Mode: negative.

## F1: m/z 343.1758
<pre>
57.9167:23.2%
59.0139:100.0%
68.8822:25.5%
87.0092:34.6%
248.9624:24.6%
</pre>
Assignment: Composition C17H27O7-; not identified further. (p = 0.93). tR 3.5 min. Energy setting: 30.
Annotated peaks: m/z 59.0139 C2H3O2-; m/z 87.0092 C3H3O3-

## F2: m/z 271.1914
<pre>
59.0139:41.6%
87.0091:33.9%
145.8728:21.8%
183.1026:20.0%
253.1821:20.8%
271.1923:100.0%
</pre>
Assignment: Composition C15H27O4-; not identified further. (p = 0.99). tR 3.5 min. Energy setting: 30.
Annotated peaks: m/z 59.0139 C2H3O2-; m/z 87.0091 C3H3O3- (C12H24O lost); m/z 183.1026 C10H15O3- (C5H12O lost); m/z 271.1923 C15H27O4- precursor

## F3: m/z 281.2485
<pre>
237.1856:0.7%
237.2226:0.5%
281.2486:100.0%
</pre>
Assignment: Composition C18H33O2-; not identified further. May be an in-source fragment. (p = 0.98). tR 3.5 min. Energy setting: 30.
Annotated peaks: m/z 237.1856 C15H25O2- (C3H8 lost); m/z 237.2226 C16H29O- (C2H4O lost); m/z 281.2486 C18H33O2- precursor

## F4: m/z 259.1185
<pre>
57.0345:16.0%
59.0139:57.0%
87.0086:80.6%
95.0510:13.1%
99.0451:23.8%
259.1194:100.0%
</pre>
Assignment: Composition C12H19O6-; not identified further. (p = 0.99). tR 3.6 min. Energy setting: 30.
Annotated peaks: m/z 57.0345 C3H5O-; m/z 59.0139 C2H3O2-; m/z 87.0086 C3H3O3- (C9H16O3 lost); m/z 95.0510 C6H7O- (C6H12O5 lost); m/z 99.0451 C5H7O2- (C7H12O4 lost); m/z 259.1194 C12H19O6- precursor

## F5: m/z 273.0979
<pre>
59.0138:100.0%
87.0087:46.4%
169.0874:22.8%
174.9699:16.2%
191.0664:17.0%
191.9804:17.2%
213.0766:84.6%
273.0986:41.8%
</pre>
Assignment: Composition C12H17O7-; not identified further. (p = 0.99). tR 3.6 min. Energy setting: 30.
Annotated peaks: m/z 59.0138 C2H3O2-; m/z 87.0087 C3H3O3- (C9H14O4 lost); m/z 169.0874 C9H13O3- (C3H4O4 lost); m/z 213.0766 C10H13O5- (C2H4O2 lost); m/z 273.0986 C12H17O7- precursor

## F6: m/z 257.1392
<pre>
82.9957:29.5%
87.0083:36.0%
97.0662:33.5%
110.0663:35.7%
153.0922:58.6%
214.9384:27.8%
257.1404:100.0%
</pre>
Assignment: Composition C13H21O5-; not identified further. (p = 0.97). tR 3.6 min. Energy setting: 30.
Annotated peaks: m/z 87.0083 C3H3O3- (C10H18O2 lost); m/z 97.0662 C6H9O- (C7H12O4 lost); m/z 153.0922 C9H13O2- (C4H8O3 lost); m/z 257.1404 C13H21O5- precursor

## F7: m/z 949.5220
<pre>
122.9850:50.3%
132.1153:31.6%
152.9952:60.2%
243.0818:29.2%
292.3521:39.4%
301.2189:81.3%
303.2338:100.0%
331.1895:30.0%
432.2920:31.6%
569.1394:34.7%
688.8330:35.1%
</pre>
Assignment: No annotation. tR 3.6 min. Energy setting: 30.

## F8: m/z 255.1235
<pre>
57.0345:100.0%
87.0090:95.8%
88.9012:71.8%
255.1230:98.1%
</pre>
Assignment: Composition C13H19O5-; not identified further. (p = 0.95). tR 3.6 min. Energy setting: 30.
Annotated peaks: m/z 57.0345 C3H5O- (C10H14O4 lost); m/z 87.0090 C3H3O3- (C10H16O2 lost); m/z 255.1230 C13H19O5- precursor

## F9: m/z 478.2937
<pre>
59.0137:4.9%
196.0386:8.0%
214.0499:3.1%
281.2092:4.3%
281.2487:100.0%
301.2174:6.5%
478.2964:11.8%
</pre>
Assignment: lysophosphatidylethanolamine; LPE 18:1; C23H46NO7P; [M-H]-. Double-bond position and branching are not determined. tR 3.6 min. Energy setting: 30.
Annotated peaks: m/z 59.0137 C2H3O2-; m/z 196.0386 C5H11NO5P-; m/z 281.2487 C18H33O2- (C5H12NO5P lost); m/z 478.2964 C23H45NO7P- precursor

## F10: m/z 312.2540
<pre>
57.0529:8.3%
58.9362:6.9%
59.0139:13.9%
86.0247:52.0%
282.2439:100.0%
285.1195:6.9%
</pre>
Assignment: Composition C18H34NO3-; not identified further. (p = 0.90). tR 3.6 min. Energy setting: 30.
Annotated peaks: m/z 59.0139 C2H3O2-; m/z 86.0247 C3H4NO2-; m/z 282.2439 C17H32NO2- (CH2O lost)

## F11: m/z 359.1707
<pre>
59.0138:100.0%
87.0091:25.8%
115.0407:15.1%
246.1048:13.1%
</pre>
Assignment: Composition C17H27O8-; not identified further. (p = 0.92). tR 3.6 min. Energy setting: 30.
Annotated peaks: m/z 59.0138 C2H3O2-; m/z 87.0091 C3H3O3-; m/z 115.0407 C5H7O3-

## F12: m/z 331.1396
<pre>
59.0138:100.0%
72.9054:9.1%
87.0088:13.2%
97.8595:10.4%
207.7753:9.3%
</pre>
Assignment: Composition C15H23O8-; not identified further. (p = 0.95). tR 3.6 min. Energy setting: 30.
Annotated peaks: m/z 59.0138 C2H3O2-; m/z 87.0088 C3H3O3-

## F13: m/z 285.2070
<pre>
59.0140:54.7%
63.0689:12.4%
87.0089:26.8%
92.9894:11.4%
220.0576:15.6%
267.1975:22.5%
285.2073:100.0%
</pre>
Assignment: Composition C16H29O4-; not identified further. (p = 1.00). tR 3.6 min. Energy setting: 30.
Annotated peaks: m/z 59.0140 C2H3O2-; m/z 87.0089 C3H3O3- (C13H26O lost); m/z 267.1975 C16H27O3- (H2O lost); m/z 285.2073 C16H29O4- precursor

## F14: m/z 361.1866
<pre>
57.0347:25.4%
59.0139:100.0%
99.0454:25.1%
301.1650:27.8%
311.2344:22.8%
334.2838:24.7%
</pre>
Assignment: Composition C17H29O8-; not identified further. (p = 0.99). tR 3.6 min. Energy setting: 30.
Annotated peaks: m/z 57.0347 C3H5O-; m/z 59.0139 C2H3O2-; m/z 99.0454 C5H7O2-; m/z 301.1650 C15H25O6- (C2H4O2 lost)

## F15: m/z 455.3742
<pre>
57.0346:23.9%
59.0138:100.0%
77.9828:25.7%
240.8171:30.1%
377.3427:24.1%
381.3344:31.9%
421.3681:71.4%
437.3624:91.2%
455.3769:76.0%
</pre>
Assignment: Composition C27H51O5-; not identified further. (p = 0.97). tR 3.6 min. Energy setting: 30.
Annotated peaks: m/z 57.0346 C3H5O-; m/z 59.0138 C2H3O2-; m/z 377.3427 C25H45O2- (C2H6O3 lost); m/z 437.3624 C27H49O4- (H2O lost); m/z 455.3769 C27H51O5- precursor

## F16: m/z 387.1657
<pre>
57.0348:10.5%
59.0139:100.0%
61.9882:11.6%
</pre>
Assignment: Composition C18H27O9-; not identified further. (p = 0.96). tR 3.6 min. Energy setting: 30.
Annotated peaks: m/z 57.0348 C3H5O-; m/z 59.0139 C2H3O2-

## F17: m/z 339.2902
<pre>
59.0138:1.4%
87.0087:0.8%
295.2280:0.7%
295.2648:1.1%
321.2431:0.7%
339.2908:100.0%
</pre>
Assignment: Composition C21H39O3-; not identified further. (p = 0.99). tR 3.6 min. Energy setting: 30.
Annotated peaks: m/z 59.0138 C2H3O2-; m/z 87.0087 C3H3O3-; m/z 295.2280 C18H31O3- (C3H8 lost); m/z 295.2648 C19H35O2- (C2H4O lost); m/z 339.2908 C21H39O3- precursor

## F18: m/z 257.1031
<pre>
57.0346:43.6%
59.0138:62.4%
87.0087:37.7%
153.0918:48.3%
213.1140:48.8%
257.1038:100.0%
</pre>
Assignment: Composition C12H17O6-; not identified further. (p = 0.99). tR 3.6 min. Energy setting: 30.
Annotated peaks: m/z 57.0346 C3H5O-; m/z 59.0138 C2H3O2- (C10H14O4 lost); m/z 87.0087 C3H3O3- (C9H14O3 lost); m/z 153.0918 C9H13O2- (C3H4O4 lost); m/z 213.1140 C11H17O4- (CO2 lost); m/z 257.1038 C12H17O6- precursor

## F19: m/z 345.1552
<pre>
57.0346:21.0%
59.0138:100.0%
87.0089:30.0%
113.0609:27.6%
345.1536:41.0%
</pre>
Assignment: Composition C16H25O8-; not identified further. (p = 0.97). tR 3.6 min. Energy setting: 30.
Annotated peaks: m/z 57.0346 C3H5O-; m/z 59.0138 C2H3O2-; m/z 87.0089 C3H3O3-; m/z 113.0609 C6H9O2-; m/z 345.1536 C16H25O8- precursor

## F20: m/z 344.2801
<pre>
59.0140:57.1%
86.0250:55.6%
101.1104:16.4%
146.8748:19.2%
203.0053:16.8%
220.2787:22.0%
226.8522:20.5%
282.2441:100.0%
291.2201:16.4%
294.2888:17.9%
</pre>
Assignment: Composition C19H38NO4-; not identified further. (p = 0.98). tR 3.6 min. Energy setting: 30.
Annotated peaks: m/z 59.0140 C2H3O2-; m/z 86.0250 C3H4NO2-; m/z 282.2441 C17H32NO2- (C2H6O2 lost)

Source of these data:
Sample origin: Caenorhabditis elegans
Mass spectrometer: Thermo Orbitrap ID-X Tribrid
Run details: medium: NGM plates with OP50, 51 mM NaCl; material: whole worms (day 1 adults); time: day 1 adult; genotype: wild type; method: negative mode lipidomics, C18; chromatography: Reversed phase; Thermo Accucore Vanquish C18+ UHPLC (100 x 2.1mm, 1.5um)
Title: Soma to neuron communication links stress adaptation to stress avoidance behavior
